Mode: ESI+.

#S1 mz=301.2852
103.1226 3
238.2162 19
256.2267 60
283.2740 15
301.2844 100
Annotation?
Ion C17H37N2O2+, likely [M+H]+ of C17H36N2O2; structure open. Retention 6.8 min.
Assigned peaks: 301.2844 = precursor; 283.2740 = C17H35N2O+ (loss of H2O); 256.2267 = C15H30NO2+ (loss of C2H7N); 238.2162 = C15H28NO+ (loss of C2H9NO); 103.1226 = C5H15N2+

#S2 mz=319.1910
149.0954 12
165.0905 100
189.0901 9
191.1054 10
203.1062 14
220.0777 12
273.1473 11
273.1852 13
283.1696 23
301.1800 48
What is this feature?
The ion is C19H27O4+. Retention 7.6 min.
Assigned peaks: 301.1800 = C19H25O3+ (loss of H2O); 273.1473 = C17H21O3+ (loss of C2H6O); 203.1062 = C13H15O2+; 191.1054 = C12H15O2+; 189.0901 = C12H13O2+; 165.0905 = C10H13O2+; 149.0954 = C10H13O+

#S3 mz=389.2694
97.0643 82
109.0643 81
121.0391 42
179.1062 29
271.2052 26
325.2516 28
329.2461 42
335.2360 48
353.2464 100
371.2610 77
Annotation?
Ion C24H37O4+, likely [M+H]+ of C24H36O4; structure open. Likely class: Steroids and steroid derivatives. Retention 8.2 min.
Assigned peaks: 353.2464 = C24H33O2+ (loss of 2 H2O); 335.2360 = C24H31O+ (loss of 3 H2O); 329.2461 = C22H33O2+ (loss of C2H4O2); 325.2516 = C23H33O+ (loss of CH2O2 + H2O); 271.2052 = C19H27O+; 179.1062 = C11H15O2+; 109.0643 = C7H9O+; 97.0643 = C6H9O+
Ranked candidates for C24H36O4 [M+H]+: CC(C(O)CC(=O)O)C1CCC2C3CCC4=CC(=O)CCC4(C)C3CCC12C (in silico) 0.13; 7alpha-hydroxy-3-oxochol-4-en-24-oate, CC(CCC(=O)O)C1CCC2C3C(O)CC4=CC(=O)CCC4(C)C3CCC12C 0.05; CC(CCC(=O)O)C1CCC2C3CCC4=CC(=O)CCC4(C)C3(O)CCC12C 0.05; other 0.77

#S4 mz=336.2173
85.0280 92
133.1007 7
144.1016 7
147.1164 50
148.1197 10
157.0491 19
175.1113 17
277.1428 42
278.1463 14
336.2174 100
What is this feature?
The ion is C19H30NO4+. Likely class: Fatty Acyls. Retention 7.1 min.
Assigned peaks: 336.2174 = precursor; 277.1428 = C16H21O4+ (loss of C3H9N); 175.1113 = C12H15O+; 157.0491 = C7H9O4+; 147.1164 = C11H15+; 144.1016 = C7H14NO2+; 133.1007 = C10H13+; 85.0280 = C4H5O2+

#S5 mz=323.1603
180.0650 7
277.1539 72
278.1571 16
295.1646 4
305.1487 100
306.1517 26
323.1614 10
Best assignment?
Ion C16H23N2O5+, likely [M+H]+ of C16H22N2O5; structure open. Retention 5.3 min.
Assigned peaks: 323.1614 = precursor; 305.1487 = C16H21N2O4+ (loss of H2O); 295.1646 = C15H23N2O4+ (loss of CO); 277.1539 = C15H21N2O3+ (loss of CH2O2); 180.0650 = C9H10NO3+

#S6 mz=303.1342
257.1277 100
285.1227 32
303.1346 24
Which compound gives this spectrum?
Ion C16H19N2O4+, likely [M+H]+ of C16H18N2O4; structure open. Retention 5.1 min.
Assigned peaks: 303.1346 = precursor; 285.1227 = C16H17N2O3+ (loss of H2O); 257.1277 = C15H17N2O2+ (loss of CH2O2)
Ranked candidates for C16H18N2O4 [M+H]+: C=CC1=C(C)C(=CC2=C(C)C(CCC(=O)O)C(=O)N2)NC1=O 0.10; CCC1=C(C)C(=O)NC1=CC1=NC(=O)C(CCC(=O)O)=C1C (in silico) 0.07; other 0.83

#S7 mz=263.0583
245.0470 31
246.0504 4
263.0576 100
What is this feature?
[M+H]+ of C13H11ClN2O2: Clonixin, Cc1c(Cl)cccc1Nc1ncccc1C(=O)O. Retention 5.9 min.
Assigned peaks: 263.0576 = precursor; 245.0470 = C13H10ClN2O+ (loss of H2O)
Ranked candidates for C13H11ClN2O2 [M+H]+: Clonixin, Cc1c(Cl)cccc1Nc1ncccc1C(=O)O 0.94; other 0.06

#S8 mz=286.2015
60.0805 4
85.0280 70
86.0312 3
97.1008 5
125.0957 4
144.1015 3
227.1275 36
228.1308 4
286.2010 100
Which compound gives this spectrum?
The ion is C15H28NO4+. Likely class: Fatty Acyls. Retention 5.6 min.
Assigned peaks: 286.2010 = precursor; 227.1275 = C12H19O4+ (loss of C3H9N); 144.1015 = C7H14NO2+; 125.0957 = C8H13O+; 97.1008 = C7H13+; 85.0280 = C4H5O2+; 60.0805 = C3H10N+

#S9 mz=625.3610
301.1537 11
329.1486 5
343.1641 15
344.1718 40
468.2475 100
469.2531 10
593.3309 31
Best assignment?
Ion C34H49N4O7+, likely [M+H]+ of C34H48N4O7; structure open. Likely class: Tetrapyrroles and derivatives. Retention 6.2 min.
Assigned peaks: 593.3309 = C33H45N4O6+ (loss of CH4O); 468.2475 = C26H34N3O5+; 344.1718 = C19H24N2O4+•; 343.1641 = C19H23N2O4+; 329.1486 = C18H21N2O4+; 301.1537 = C17H21N2O3+

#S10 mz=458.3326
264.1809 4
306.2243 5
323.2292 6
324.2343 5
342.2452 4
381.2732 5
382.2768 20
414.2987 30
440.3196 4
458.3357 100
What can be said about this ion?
No annotation. Retention 5.3 min.

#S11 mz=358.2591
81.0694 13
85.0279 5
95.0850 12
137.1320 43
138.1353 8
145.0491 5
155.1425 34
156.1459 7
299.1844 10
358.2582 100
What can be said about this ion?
The ion is C19H36NO5+. Retention 7.7 min.
Assigned peaks: 358.2582 = precursor; 299.1844 = C16H27O5+ (loss of C3H9N); 155.1425 = C10H19O+; 145.0491 = C6H9O4+; 137.1320 = C10H17+; 95.0850 = C7H11+; 85.0279 = C4H5O2+; 81.0694 = C6H9+

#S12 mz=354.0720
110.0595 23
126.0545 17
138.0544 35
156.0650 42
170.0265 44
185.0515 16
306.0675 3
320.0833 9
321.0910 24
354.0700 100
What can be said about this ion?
Level 3: C15H13F2N3O3S | [M+H]+ | 4'-O-Demethyl pantoprazole sulfide or isomer | COc1c(CSc2nc3ccc(OC(F)F)cc3[nH]2)[nH]ccc1=O. Retention 5.5 min.
Assigned peaks: 354.0700 = precursor; 321.0910 = C15H13F2N3O3+•; 320.0833 = C15H12F2N3O3+ (loss of H2S); 306.0675 = C14H10F2N3O3+ (loss of CH4S); 185.0515 = C8H7F2N2O+; 170.0265 = C7H8NO2S+; 138.0544 = C7H8NO2+; 126.0545 = C6H8NO2+; 110.0595 = C6H8NO+

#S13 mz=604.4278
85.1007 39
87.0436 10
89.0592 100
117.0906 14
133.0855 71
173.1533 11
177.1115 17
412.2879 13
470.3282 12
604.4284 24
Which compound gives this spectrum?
Ion C28H62NO12+, likely [M+NH4]+ of C28H58O12; structure open. Likely class: Organooxygen compounds. Retention 7.5 min.
Assigned peaks: 604.4284 = precursor; 412.2879 = C19H42NO8+; 177.1115 = C8H17O4+; 173.1533 = C10H21O2+; 133.0855 = C6H13O3+; 117.0906 = C6H13O2+; 89.0592 = C4H9O2+; 87.0436 = C4H7O2+; 85.1007 = C6H13+
Ranked candidates for C28H58O12 [M+NH4]+: CCCCCCOCCOCCOCCOCCOCCOCCOCCOCCOCCOCCOCCO 0.49; CCC(C)CCOCCOCCOCCOCCOCCOCCOCCOCCOCCOCCOCCO (in silico) 0.04; other 0.47

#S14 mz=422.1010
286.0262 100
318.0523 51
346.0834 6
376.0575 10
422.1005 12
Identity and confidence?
[M+H]+ of O-Des[2-aminoethyl]-O-carboxymethyl dehydroamlodipine (C20H20ClNO7); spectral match. CCOC(=O)c1c(COCC(=O)O)nc(C)c(C(=O)OC)c1-c1ccccc1Cl. Retention 7.4 min.
Assigned peaks: 422.1005 = precursor; 376.0575 = C18H15ClNO6+ (loss of C2H6O); 346.0834 = C18H17ClNO4+ (piece *Cc1nc(C)c(C(=O)OC)c(-c2ccccc2Cl)c1C(=O)OCC); 318.0523 = C16H13ClNO4+; 286.0262 = C15H9ClNO3+

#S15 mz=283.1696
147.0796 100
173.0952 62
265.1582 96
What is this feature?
The ion is C19H23O2+. Retention 5.7 min.
Assigned peaks: 265.1582 = C19H21O+ (loss of H2O); 173.0952 = C12H13O+; 147.0796 = C10H11O+
Ranked candidates for C19H22O2 [M+H]+: CC12CCC(=O)C=C1C=CC1=C2CCC2(C)C(=O)CCC12 0.20; other 0.80

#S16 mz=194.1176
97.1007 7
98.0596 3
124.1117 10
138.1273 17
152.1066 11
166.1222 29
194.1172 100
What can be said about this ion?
The ion is C11H16NO2+. Retention 5.8 min.
Assigned peaks: 194.1172 = precursor; 166.1222 = C10H16NO+ (loss of CO); 152.1066 = C9H14NO+ (loss of C2H2O); 138.1273 = C9H16N+ (loss of C2O2); 124.1117 = C8H14N+ (loss of C3H2O2); 98.0596 = C5H8NO+ (loss of C6H8O); 97.1007 = C7H13+ (loss of C4H3NO2)

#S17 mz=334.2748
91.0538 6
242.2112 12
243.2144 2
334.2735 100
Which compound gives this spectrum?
Ion C21H36NO2+, likely [M]+ of C21H36NO2; structure open. Retention 7.6 min.
Assigned peaks: 334.2735 = precursor; 242.2112 = C14H28NO2+ (loss of C7H8); 91.0538 = C7H7+
Ranked candidates for C21H36NO2 [M]+: C[N+](C)(CCCCCCCCCCCC(=O)O)Cc1ccccc1 (in silico) 0.15; benzyl-(2-decoxy-2-oxoethyl)-dimethylazanium, CCCCCCCCCCOC(=O)C[N+](C)(C)Cc1ccccc1 0.05; other 0.80

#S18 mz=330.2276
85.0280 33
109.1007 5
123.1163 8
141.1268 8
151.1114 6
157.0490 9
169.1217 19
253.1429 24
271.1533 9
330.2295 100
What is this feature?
Level 3: CAR 10:1;O | C17H31NO5 | [M+H]+. Only the carbons, unsaturation and extra oxygens of the chain are known. Retention 5.5 min.
Assigned peaks: 330.2295 = precursor; 271.1533 = C14H23O5+ (loss of C3H9N); 253.1429 = C14H21O4+ (loss of C3H11NO); 169.1217 = C10H17O2+; 157.0490 = C7H9O4+; 151.1114 = C10H15O+; 141.1268 = C9H17O+; 123.1163 = C9H15+; 109.1007 = C8H13+; 85.0280 = C4H5O2+

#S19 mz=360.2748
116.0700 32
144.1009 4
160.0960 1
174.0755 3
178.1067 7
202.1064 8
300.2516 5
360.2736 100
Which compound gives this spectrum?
The ion is C19H38NO5+. Likely class: Carboxylic acids and derivatives. Retention 8.0 min.
Assigned peaks: 360.2736 = precursor; 300.2516 = C17H34NO3+ (loss of C2H4O2); 202.1064 = C9H16NO4+; 178.1067 = C7H16NO4+; 174.0755 = C7H12NO4+; 160.0960 = C7H14NO3+; 144.1009 = C7H14NO2+; 116.0700 = C5H10NO2+

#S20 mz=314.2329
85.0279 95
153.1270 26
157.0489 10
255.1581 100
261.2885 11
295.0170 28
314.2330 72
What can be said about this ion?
The ion is C17H32NO4+. Likely class: Fatty Acyls. Retention 7.4 min.
Assigned peaks: 314.2330 = precursor; 255.1581 = C14H23O4+ (loss of C3H9N); 157.0489 = C7H9O4+; 153.1270 = C10H17O+; 85.0279 = C4H5O2+

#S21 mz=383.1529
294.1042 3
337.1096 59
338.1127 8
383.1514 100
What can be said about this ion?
Ion C22H24ClN2O2+, likely [M+H]+ of C22H23ClN2O2; structure open. Likely class: Benzazepines. Retention 7.9 min.
Assigned peaks: 383.1514 = precursor; 337.1096 = C20H18ClN2O+ (loss of C2H6O); 294.1042 = C19H17ClN+ (loss of C3H7NO2)

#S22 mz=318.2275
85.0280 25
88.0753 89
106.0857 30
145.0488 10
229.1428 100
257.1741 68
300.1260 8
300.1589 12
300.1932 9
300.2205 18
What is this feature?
Tentative composition C16H32NO5+. Retention 5.5 min.
Assigned peaks: 257.1741 = C14H25O4+ (loss of C2H7NO); 229.1428 = C12H21O4+ (loss of C4H11NO); 145.0488 = C6H9O4+; 106.0857 = C4H12NO2+; 88.0753 = C4H10NO+; 85.0280 = C4H5O2+
Ranked candidates for C16H31NO5 [M+H]+: O=C(O)CCCCCCCCCCC(=O)OCCNCCO (in silico) 0.11; other 0.89

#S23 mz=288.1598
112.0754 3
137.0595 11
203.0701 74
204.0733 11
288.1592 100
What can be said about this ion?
The ion is C17H22NO3+. Retention 7.0 min.
Assigned peaks: 288.1592 = precursor; 203.0701 = C12H11O3+ (loss of C5H11N); 137.0595 = C8H9O2+; 112.0754 = C6H10NO+

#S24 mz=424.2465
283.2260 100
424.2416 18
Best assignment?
lysophosphatidylethanolamine; LPE 14:1; C19H38NO7P; [M+H]+. Retention 7.9 min.
Assigned peaks: 424.2416 = precursor; 283.2260 = C17H31O3+

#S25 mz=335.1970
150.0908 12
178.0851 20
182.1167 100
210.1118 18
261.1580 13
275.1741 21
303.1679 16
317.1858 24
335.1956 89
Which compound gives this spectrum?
Ion C18H27N2O4+, likely [M+H]+ of C18H26N2O4; structure open. Retention 6.3 min.
Assigned peaks: 335.1956 = precursor; 317.1858 = C18H25N2O3+ (loss of H2O); 303.1679 = C17H23N2O3+ (loss of CH4O); 275.1741 = C16H23N2O2+ (loss of C2H4O2); 261.1580 = C15H21N2O2+ (loss of C3H6O2); 210.1118 = C11H16NO3+; 182.1167 = C10H16NO2+; 178.0851 = C10H12NO2+; 150.0908 = C9H12NO+

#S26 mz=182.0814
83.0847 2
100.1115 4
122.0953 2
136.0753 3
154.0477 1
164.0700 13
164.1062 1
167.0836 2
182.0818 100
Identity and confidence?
Ion C9H12NO3+, likely [M+H]+ of C9H11NO3; structure open. Retention 4.8 min.
Assigned peaks: 182.0818 = precursor; 164.0700 = C9H10NO2+ (loss of H2O); 136.0753 = C8H10NO+ (loss of CH2O2); 83.0847 = C6H11+ (loss of C3HNO3)
Ranked candidates for C9H11NO3 [M+H]+: CC1=C(C=O)C(=O)N2CCCC12O 0.13; CC12CCC(O1)C1C(=O)NC(=O)C12 0.04; other 0.83

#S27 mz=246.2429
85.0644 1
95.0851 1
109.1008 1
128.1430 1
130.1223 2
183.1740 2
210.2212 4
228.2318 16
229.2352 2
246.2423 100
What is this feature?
The ion is C14H32NO2+. Retention 5.0 min.
Assigned peaks: 246.2423 = precursor; 228.2318 = C14H30NO+ (loss of H2O); 210.2212 = C14H28N+ (loss of 2 H2O); 183.1740 = C12H23O+ (loss of C2H9NO); 130.1223 = C7H16NO+; 128.1430 = C8H18N+; 109.1008 = C8H13+; 95.0851 = C7H11+; 85.0644 = C5H9O+

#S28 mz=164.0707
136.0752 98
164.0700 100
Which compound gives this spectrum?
The ion is C9H10NO2+. Retention 4.9 min.
Assigned peaks: 164.0700 = precursor; 136.0752 = C8H10NO+ (loss of CO)

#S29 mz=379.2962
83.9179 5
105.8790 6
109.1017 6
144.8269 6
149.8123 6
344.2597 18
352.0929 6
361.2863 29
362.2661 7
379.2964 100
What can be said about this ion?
Not annotated. Retention 7.8 min.

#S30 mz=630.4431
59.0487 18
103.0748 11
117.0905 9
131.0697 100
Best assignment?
Ion C30H64NO12+, likely [M+NH4]+ of C30H60O12; structure open. Retention 8.3 min.
Assigned peaks: 131.0697 = C6H11O3+; 117.0905 = C6H13O2+; 103.0748 = C5H11O2+; 59.0487 = C3H7O+
Ranked candidates for C30H60O12 [M+NH4]+: CC(O)COC(C)COC(C)COC(C)COC(C)COC(C)COC(C)COC(C)COC(C)COC(C)C(=O)O (in silico) 0.11; CC(O)COC(C)COC(C)COC(C)COC(C)COC(C)COC(C)COC(C)COC(C)COCCC(=O)O 0.04; other 0.85

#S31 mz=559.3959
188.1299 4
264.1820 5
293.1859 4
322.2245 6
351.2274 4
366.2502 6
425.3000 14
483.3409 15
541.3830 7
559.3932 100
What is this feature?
Unassigned. Retention 6.2 min.

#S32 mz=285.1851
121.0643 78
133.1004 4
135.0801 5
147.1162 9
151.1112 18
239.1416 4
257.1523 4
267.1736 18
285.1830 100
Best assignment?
C19H24O2, seen as [M+H]+. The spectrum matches Androsta-1,4-Dien-3,17-Dione, CC12C=CC(=O)C=C1CCC1C2CCC2(C)C(=O)CCC12 (MSI level 2). Belongs to Steroids and steroid derivatives. Retention 7.3 min.
Assigned peaks: 285.1830 = precursor; 267.1736 = C19H23O+ (loss of H2O); 151.1112 = C10H15O+; 147.1162 = C11H15+; 135.0801 = C9H11O+; 133.1004 = C10H13+; 121.0643 = C8H9O+

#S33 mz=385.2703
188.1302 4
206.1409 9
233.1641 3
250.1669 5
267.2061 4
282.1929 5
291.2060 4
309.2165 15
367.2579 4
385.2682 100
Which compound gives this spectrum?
Tentative composition C20H37N2O5+. Retention 5.4 min.
Assigned peaks: 385.2682 = precursor; 367.2579 = C20H35N2O4+ (loss of H2O); 309.2165 = C17H29N2O3+ (loss of C3H8O2); 291.2060 = C17H27N2O2+ (loss of C3H10O3); 282.1929 = C15H26N2O3+•; 267.2061 = C15H27N2O2+; 250.1669 = C14H22N2O2+•; 206.1409 = C12H18N2O+•; 188.1302 = C12H16N2+•

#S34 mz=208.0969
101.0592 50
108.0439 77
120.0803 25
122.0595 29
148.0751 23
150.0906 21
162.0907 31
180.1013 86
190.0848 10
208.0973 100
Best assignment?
The ion is C11H14NO3+. Retention 5.1 min.
Assigned peaks: 208.0973 = precursor; 190.0848 = C11H12NO2+ (loss of H2O); 180.1013 = C10H14NO2+ (loss of CO); 162.0907 = C10H12NO+ (loss of CH2O2); 150.0906 = C9H12NO+ (loss of C2H2O2); 148.0751 = C9H10NO+ (loss of C2H4O2); 122.0595 = C7H8NO+ (loss of C4H6O2); 120.0803 = C8H10N+ (loss of C3H4O3); 108.0439 = C6H6NO+; 101.0592 = C5H9O2+
Ranked candidates: 5-[2-formyl-5-(hydroxymethyl)pyrrol-1-yl]pentanoic acid, O=Cc1ccc(CO)n1CCCCC(=O)O as [M+H-H2O]+ (in silico) 0.06; CC(C)C1C(=O)OCc2ccc(C=O)n21 as [M+H]+ 0.06; CC(CC(=O)O)Cn1c(C=O)ccc1CO as [M+H-H2O]+ (in silico) 0.03; other 0.85

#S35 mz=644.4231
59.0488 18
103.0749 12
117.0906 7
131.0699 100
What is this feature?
Ion C30H62NO13+, likely [M+NH4]+ of C30H58O13; structure open. Likely class: Carboxylic acids and derivatives. Retention 8.2 min.
Assigned peaks: 131.0699 = C6H11O3+; 117.0906 = C6H13O2+; 103.0749 = C5H11O2+; 59.0488 = C3H7O+

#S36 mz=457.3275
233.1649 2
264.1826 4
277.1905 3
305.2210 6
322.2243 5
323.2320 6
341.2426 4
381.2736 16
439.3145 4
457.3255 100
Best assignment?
Tentative composition C24H45N2O6+. Retention 5.5 min.
Assigned peaks: 457.3255 = precursor; 439.3145 = C24H43N2O5+ (loss of H2O); 381.2736 = C21H37N2O4+ (loss of C3H8O2); 341.2426 = C18H33N2O4+; 323.2320 = C18H31N2O3+; 322.2243 = C18H30N2O3+•; 264.1826 = C15H24N2O2+•; 233.1649 = C14H21N2O+

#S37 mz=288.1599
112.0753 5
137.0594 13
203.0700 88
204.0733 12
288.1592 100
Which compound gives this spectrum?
The ion is C17H22NO3+. Retention 7.4 min.
Assigned peaks: 288.1592 = precursor; 203.0700 = C12H11O3+ (loss of C5H11N); 137.0594 = C8H9O2+; 112.0753 = C6H10NO+

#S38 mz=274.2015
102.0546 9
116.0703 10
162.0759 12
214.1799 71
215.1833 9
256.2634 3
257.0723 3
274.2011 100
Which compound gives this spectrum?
Ion C14H28NO4+, likely [M+H]+ of C14H27NO4; structure open. Likely class: Carboxylic acids and derivatives. Retention 5.0 min.
Assigned peaks: 274.2011 = precursor; 214.1799 = C12H24NO2+ (loss of C2H4O2); 162.0759 = C6H12NO4+; 116.0703 = C5H10NO2+; 102.0546 = C4H8NO2+
Ranked candidates for C14H27NO4 [M+H]+: 3-[2-carboxyethyl(octyl)amino]propanoic acid, CCCCCCCCN(CCC(=O)O)CCC(=O)O 0.36; 3-[2-carboxyethyl(2-ethylhexyl)amino]propanoic acid, CCCCC(CC)CN(CCC(=O)O)CCC(=O)O 0.18; other 0.46

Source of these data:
Source given for the study: environmental samples
Instrument: LTQ Orbitrap Elite
Study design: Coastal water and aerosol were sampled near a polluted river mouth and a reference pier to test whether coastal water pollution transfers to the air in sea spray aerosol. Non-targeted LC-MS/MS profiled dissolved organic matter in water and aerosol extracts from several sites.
Sample: method: LC-MS/MS positive mode, LTQ Orbitrap Elite; extract: PPL solid-phase extraction; latitude and longitude as deposited: 32.55 N, 117.08 W; setting: river water (Tijuana River); site: Tijuana River; material: seawater or river water
Title: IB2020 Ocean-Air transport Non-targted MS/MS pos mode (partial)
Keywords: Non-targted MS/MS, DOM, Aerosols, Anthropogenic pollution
